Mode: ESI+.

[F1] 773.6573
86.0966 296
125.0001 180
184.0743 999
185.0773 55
Fragments are those of a sphingomyelin. Mass fits SM 39:1;O2, C44H89N2O6P, as [M+H]+. Retention 5.1 min.
Fragment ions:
86.0966 C5H12N+

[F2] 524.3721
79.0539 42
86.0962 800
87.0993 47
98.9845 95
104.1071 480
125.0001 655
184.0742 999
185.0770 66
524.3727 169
lysophosphatidylcholine; LPC 18:0; C26H54NO7P; [M+H]+. Retention 3.5 min.
Fragment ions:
524.3727 C26H55NO7P+ precursor
104.1071 C5H14NO+
98.9845 H4O4P+
86.0962 C5H12N+
79.0539 C6H7+

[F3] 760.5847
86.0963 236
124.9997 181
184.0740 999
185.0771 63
PC 34:1, C42H82NO8P, [M+H]+; phosphatidylcholine by its class-specific fragments. Only the total of carbons and double bonds is known. Retention 3.7 min.
Fragment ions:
86.0963 C5H12N+

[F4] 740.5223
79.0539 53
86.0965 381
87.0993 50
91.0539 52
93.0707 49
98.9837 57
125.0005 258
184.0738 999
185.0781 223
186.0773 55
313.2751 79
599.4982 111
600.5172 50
Ion formula C41H75NO8P+; adduct and structure open. Class: Glycerophospholipids. Retention 6.0 min.
Fragment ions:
313.2751 C19H37O3+
98.9837 H4O4P+
93.0707 C7H9+
91.0539 C7H7+
86.0965 C5H12N+
79.0539 C6H7+

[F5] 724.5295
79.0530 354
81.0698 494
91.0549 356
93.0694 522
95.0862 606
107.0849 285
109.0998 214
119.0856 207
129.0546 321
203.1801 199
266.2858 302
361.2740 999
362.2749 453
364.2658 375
Ion formula C41H75NO7P+; adduct and structure open. Class: Glycerophospholipids. Retention 6.2 min.
Fragment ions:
361.2740 C23H37O3+
266.2858 C18H36N+
203.1801 C15H23+
129.0546 C6H9O3+
119.0856 C9H11+
109.0998 C8H13+
107.0849 C8H11+
95.0862 C7H11+
93.0694 C7H9+
91.0549 C7H7+
81.0698 C6H9+
79.0530 C6H7+

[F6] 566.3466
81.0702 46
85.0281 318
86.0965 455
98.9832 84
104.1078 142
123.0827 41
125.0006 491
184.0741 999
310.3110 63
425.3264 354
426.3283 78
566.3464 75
Ion formula C27H53NO9P+; adduct and structure open. Class: Glycerophospholipids. Retention 3.4 min.
Fragment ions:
425.3264 C25H45O5+
310.3110 C20H40NO+
104.1078 C5H14NO+
98.9832 H4O4P+
86.0965 C5H12N+
85.0281 C4H5O2+
81.0702 C6H9+

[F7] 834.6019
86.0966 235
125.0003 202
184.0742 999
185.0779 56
Fragments are those of a phosphatidylcholine. Mass fits PC 40:6, C48H84NO8P, as [M+H]+. Only the total of carbons and double bonds is known. Retention 5.7 min.
Fragment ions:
86.0966 C5H12N+

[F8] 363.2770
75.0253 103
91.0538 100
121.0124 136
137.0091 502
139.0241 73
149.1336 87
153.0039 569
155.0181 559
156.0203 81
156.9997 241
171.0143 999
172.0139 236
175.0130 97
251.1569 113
No confident match or formula. Retention 2.7 min.

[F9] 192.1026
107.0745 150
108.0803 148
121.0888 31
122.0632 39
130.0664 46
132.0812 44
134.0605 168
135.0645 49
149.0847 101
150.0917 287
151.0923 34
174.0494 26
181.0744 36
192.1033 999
Ion formula C11H14NO2+; adduct and structure open. Class: Pyridines and derivatives. Retention 2.4 min.
Fragment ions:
192.1033 C11H14NO2+ precursor
150.0917 C9H12NO+
134.0605 C8H8NO+
132.0812 C9H10N+
130.0664 C9H8N+
108.0803 C7H10N+

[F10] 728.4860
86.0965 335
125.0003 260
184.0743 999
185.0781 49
No confident match or formula. Retention 4.0 min.

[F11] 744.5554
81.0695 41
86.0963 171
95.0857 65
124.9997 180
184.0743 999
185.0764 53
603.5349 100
Ion formula C41H79NO8P+; adduct and structure open. Class: Glycerophospholipids. Retention 4.5 min.
Fragment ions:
603.5349 C39H71O4+
95.0857 C7H11+
86.0963 C5H12N+
81.0695 C6H9+

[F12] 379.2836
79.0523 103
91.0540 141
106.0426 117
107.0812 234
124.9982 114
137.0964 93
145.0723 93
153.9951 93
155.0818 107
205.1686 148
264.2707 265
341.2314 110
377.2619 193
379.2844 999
No confident match or formula. Retention 4.1 min.

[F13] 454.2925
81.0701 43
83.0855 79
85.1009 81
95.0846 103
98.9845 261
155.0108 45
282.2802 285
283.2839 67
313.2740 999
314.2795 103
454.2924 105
[M+H]+ of LPE 16:0, C21H44NO7P (rule-based lipid annotation). Retention 3.0 min.
Fragment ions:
454.2924 C21H45NO7P+ precursor
313.2740 C19H37O3+
282.2802 C18H36NO+
155.0108 C3H8O5P+
98.9845 H4O4P+
95.0846 C7H11+
85.1009 C6H13+
83.0855 C6H11+
81.0701 C6H9+

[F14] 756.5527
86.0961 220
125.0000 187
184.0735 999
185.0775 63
PC 34:3, C42H78NO8P, [M+H]+; phosphatidylcholine by its class-specific fragments. Retention 5.4 min.
Fragment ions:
86.0961 C5H12N+

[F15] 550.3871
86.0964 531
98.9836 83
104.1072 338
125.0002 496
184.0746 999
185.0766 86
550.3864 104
Lipid: LPC 20:1 (C28H56NO7P, [M+H]+). Retention 3.3 min.
Fragment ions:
550.3864 C28H57NO7P+ precursor
104.1072 C5H14NO+
98.9836 H4O4P+
86.0964 C5H12N+

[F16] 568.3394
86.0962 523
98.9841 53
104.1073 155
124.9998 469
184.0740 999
lysophosphatidylcholine; LPC 22:6; C30H50NO7P; [M+H]+. The chain is known only by its carbons and double bonds. Retention 3.2 min.
Fragment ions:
104.1073 C5H14NO+
98.9841 H4O4P+
86.0962 C5H12N+

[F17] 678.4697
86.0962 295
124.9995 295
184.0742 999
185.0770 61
Ion formula C35H69NO9P+; adduct and structure open. Class: Glycerophospholipids. Retention 3.8 min.
Fragment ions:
86.0962 C5H12N+

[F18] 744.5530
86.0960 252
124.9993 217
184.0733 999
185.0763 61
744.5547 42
Ion formula C41H79NO8P+; adduct and structure open. Class: Glycerophospholipids. Retention 5.3 min.
Fragment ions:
744.5547 C41H79NO8P+ precursor
86.0960 C5H12N+

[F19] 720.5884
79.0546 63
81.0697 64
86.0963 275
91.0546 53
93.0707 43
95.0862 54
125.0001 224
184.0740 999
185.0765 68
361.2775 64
[M+H]+ of PC O-32:0, C40H82NO7P (rule-based lipid annotation). Only the total of carbons and double bonds is known. Retention 6.6 min.
Fragment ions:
95.0862 C7H11+
93.0707 C7H9+
91.0546 C7H7+
86.0963 C5H12N+
81.0697 C6H9+
79.0546 C6H7+

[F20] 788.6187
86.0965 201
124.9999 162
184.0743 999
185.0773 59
phosphatidylcholine; PC 36:1; C44H86NO8P; [M+H]+. Only the total of carbons and double bonds is known. Retention 5.0 min.
Fragment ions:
86.0965 C5H12N+

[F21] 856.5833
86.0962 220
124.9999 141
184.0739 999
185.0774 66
[M+H]+ of PC 42:9, C50H82NO8P (rule-based lipid annotation). Sum composition; the individual chains are not resolved. Retention 5.4 min.
Fragment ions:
86.0962 C5H12N+

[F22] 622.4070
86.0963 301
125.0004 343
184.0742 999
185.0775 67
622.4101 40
Likely formula C31H61NO9P ([M]+, ion C31H61NO9P+). Class: Glycerophospholipids. Retention 3.4 min.
Fragment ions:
622.4101 C31H61NO9P+ precursor
86.0963 C5H12N+

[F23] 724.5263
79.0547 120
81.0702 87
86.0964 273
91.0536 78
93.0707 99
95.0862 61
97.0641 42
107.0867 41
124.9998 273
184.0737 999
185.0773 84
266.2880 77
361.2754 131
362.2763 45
Ion formula C41H75NO7P+; adduct and structure open. Class: Glycerophospholipids. Retention 6.8 min.
Fragment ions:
361.2754 C23H37O3+
107.0867 C8H11+
97.0641 C6H9O+
95.0862 C7H11+
93.0707 C7H9+
91.0536 C7H7+
86.0964 C5H12N+
81.0702 C6H9+
79.0547 C6H7+

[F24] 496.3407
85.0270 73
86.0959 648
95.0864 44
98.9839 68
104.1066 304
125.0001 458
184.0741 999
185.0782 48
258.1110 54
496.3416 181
Fragments are those of a lysophosphatidylcholine. Mass fits LPC 16:0, C24H50NO7P, as [M+H]+. The spectrum gives chain length, not branching or attachment site. Retention 3.6 min.
Fragment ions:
496.3416 C24H51NO7P+ precursor
104.1066 C5H14NO+
98.9839 H4O4P+
95.0864 C7H11+
86.0959 C5H12N+
85.0270 C4H5O2+

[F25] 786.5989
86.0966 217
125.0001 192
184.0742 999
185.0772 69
phosphatidylcholine; PC 36:2; C44H84NO8P; [M+H]+. Sum composition; the individual chains are not resolved. Retention 6.1 min.
Fragment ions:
86.0966 C5H12N+

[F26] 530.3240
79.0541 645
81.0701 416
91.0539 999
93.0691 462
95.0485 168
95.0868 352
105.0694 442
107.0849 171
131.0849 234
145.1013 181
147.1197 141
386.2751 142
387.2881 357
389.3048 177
Ion formula C27H49NO7P+; adduct and structure open. Class: Glycerophospholipids. Retention 3.7 min.
Fragment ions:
389.3048 C25H41O3+
387.2881 C25H39O3+
145.1013 C11H13+
131.0849 C10H11+
107.0849 C8H11+
105.0694 C8H9+
95.0868 C7H11+
95.0485 C6H7O+
93.0691 C7H9+
91.0539 C7H7+
81.0701 C6H9+
79.0541 C6H7+

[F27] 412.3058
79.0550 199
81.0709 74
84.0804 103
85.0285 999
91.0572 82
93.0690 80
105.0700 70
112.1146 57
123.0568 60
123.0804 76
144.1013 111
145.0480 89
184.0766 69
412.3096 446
acylcarnitine; CAR 16:2;O; C23H41NO5; [M+H]+. Retention 2.6 min.
Fragment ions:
412.3096 C23H42NO5+ precursor
145.0480 C6H9O4+
144.1013 C7H14NO2+
123.0804 C8H11O+
105.0700 C8H9+
93.0690 C7H9+
85.0285 C4H5O2+
84.0804 C5H10N+
81.0709 C6H9+
79.0550 C6H7+

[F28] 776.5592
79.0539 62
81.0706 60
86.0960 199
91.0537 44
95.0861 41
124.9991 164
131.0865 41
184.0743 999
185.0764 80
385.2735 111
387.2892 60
Ion formula C45H79NO7P+; adduct and structure open. Class: Glycerophospholipids. Retention 6.7 min.
Fragment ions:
387.2892 C25H39O3+
131.0865 C10H11+
95.0861 C7H11+
91.0537 C7H7+
86.0960 C5H12N+
81.0706 C6H9+
79.0539 C6H7+

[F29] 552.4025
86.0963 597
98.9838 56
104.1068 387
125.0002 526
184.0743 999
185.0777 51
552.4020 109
[M+H]+ of LPC 20:0, C28H58NO7P (rule-based lipid annotation). Branching and the place of the chain on the backbone are not determined. Retention 3.6 min.
Fragment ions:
552.4020 C28H59NO7P+ precursor
104.1068 C5H14NO+
98.9838 H4O4P+
86.0963 C5H12N+

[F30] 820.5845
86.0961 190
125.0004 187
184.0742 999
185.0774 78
Ion formula C47H83NO8P+; adduct and structure open. Class: Glycerophospholipids. Retention 5.6 min.
Fragment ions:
86.0961 C5H12N+

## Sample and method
Organism: Mus musculus
Instrument: maXis
Preparation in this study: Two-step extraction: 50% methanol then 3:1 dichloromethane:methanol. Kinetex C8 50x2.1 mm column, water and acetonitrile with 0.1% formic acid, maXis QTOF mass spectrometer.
Material: heart tissue
Health: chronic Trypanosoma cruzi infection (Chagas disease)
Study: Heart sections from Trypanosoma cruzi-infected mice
